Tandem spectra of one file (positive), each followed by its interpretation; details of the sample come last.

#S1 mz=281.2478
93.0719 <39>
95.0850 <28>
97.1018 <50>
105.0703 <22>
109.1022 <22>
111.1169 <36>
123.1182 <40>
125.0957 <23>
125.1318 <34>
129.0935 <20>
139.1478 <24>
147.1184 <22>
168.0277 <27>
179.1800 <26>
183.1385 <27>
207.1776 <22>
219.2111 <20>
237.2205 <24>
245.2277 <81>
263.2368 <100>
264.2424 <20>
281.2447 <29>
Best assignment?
Fragments: 263.2368 C18H31O+, 245.2277 C18H29+, 111.1169 C8H15+, 97.1018 C7H13+. Ion formula C18H33O2+; adduct and structure open. Estimated probability 1.00. RT = 6.4 min

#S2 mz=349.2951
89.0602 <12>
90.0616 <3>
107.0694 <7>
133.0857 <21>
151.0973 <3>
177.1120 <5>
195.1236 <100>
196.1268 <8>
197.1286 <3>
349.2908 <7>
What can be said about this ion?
Peaks explained: 195.1236 C8H19O5+, 107.0694 C4H11O3+. Ion C19H41O5+, likely [M+H]+ of C19H40O5; structure open. Estimated probability 0.95. RT = 6.5 min.
Candidates for C19H40O5 [M+H]+, with the chance of each: 2-[2-[2-(2-undecoxyethoxy)ethoxy]ethoxy]ethanol, CCCCCCCCCCCOCCOCCOCCOCCO (7%); 2-[2-[2-(2-undecan-2-yloxyethoxy)ethoxy]ethoxy]ethanol, CCCCCCCCCC(C)OCCOCCOCCOCCO (6%); something else (87%)

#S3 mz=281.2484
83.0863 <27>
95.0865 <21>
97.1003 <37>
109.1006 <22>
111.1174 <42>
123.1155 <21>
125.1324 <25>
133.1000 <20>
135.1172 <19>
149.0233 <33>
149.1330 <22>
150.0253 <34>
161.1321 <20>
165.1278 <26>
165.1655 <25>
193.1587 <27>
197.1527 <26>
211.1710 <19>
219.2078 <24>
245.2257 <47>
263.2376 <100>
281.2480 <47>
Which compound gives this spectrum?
Main product ions: 263.2376 C18H31O+, 245.2257 C18H29+, 111.1174 C8H15+. Ion formula C18H33O2+; adduct and structure open. Estimated probability 1.00. RT = 6.5 min

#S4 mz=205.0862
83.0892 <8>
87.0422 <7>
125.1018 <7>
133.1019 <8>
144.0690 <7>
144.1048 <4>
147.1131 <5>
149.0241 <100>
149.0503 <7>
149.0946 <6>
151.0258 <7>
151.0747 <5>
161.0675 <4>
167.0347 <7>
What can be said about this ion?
Peaks explained: 151.0747 C9H11O2+, 149.0241 C8H5O3+, 133.1019 C10H13+. Ion formula C12H13O3+; adduct and structure open. Estimated probability 0.95. RT = 6.6 min

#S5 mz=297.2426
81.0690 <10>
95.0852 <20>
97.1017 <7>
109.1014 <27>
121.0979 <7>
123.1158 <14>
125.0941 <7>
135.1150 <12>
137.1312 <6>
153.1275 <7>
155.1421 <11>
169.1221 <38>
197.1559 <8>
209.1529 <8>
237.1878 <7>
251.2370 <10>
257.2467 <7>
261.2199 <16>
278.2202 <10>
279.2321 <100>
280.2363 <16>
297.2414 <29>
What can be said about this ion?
Peaks explained: 279.2321 C18H31O2+, 169.1221 C10H17O2+, 109.1014 C8H13+, 95.0852 C7H11+. Ion formula C18H33O3+; adduct and structure open. Estimated probability 1.00. RT = 6.6 min

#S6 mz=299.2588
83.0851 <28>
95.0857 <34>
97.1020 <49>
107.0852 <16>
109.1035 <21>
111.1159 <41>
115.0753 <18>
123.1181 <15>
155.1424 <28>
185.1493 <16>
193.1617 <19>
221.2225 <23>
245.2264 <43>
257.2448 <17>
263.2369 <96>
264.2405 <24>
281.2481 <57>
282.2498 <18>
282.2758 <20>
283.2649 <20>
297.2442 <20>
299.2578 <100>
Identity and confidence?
Fragment formulas: 281.2481 C18H33O2+, 263.2369 C18H31O+, 245.2264 C18H29+, 97.1020 C7H13+. Ion formula C18H35O3+; adduct and structure open. Estimated probability 1.00. RT = 7.1 min

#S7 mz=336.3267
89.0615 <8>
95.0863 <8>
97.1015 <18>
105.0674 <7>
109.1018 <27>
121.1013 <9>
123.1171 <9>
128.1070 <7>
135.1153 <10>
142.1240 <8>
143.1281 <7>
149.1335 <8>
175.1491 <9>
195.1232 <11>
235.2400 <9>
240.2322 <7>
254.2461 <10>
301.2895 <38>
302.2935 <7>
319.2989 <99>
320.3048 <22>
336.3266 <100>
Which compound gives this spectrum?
Ion formula C22H42NO+; adduct and structure open. Estimated probability 0.96. RT = 7.1 min

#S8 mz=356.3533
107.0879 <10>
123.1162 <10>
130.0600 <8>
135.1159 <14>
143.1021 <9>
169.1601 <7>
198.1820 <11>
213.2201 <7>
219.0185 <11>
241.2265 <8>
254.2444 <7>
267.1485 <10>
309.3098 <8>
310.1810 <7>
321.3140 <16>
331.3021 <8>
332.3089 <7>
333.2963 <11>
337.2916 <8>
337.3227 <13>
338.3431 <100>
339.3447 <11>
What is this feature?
Main product ions: 338.3431 C22H44NO+, 321.3140 C22H41O+. Ion formula C22H46NO2+; adduct and structure open. Estimated probability 0.99. RT = 7.4 min

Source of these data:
Listed for the study as a whole: Homo sapiens, environmental samples
Instrument: maXis
Preparation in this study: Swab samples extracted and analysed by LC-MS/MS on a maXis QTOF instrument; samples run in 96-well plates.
Material: house floor surface
Dataset: Amazon skin and environmental samples
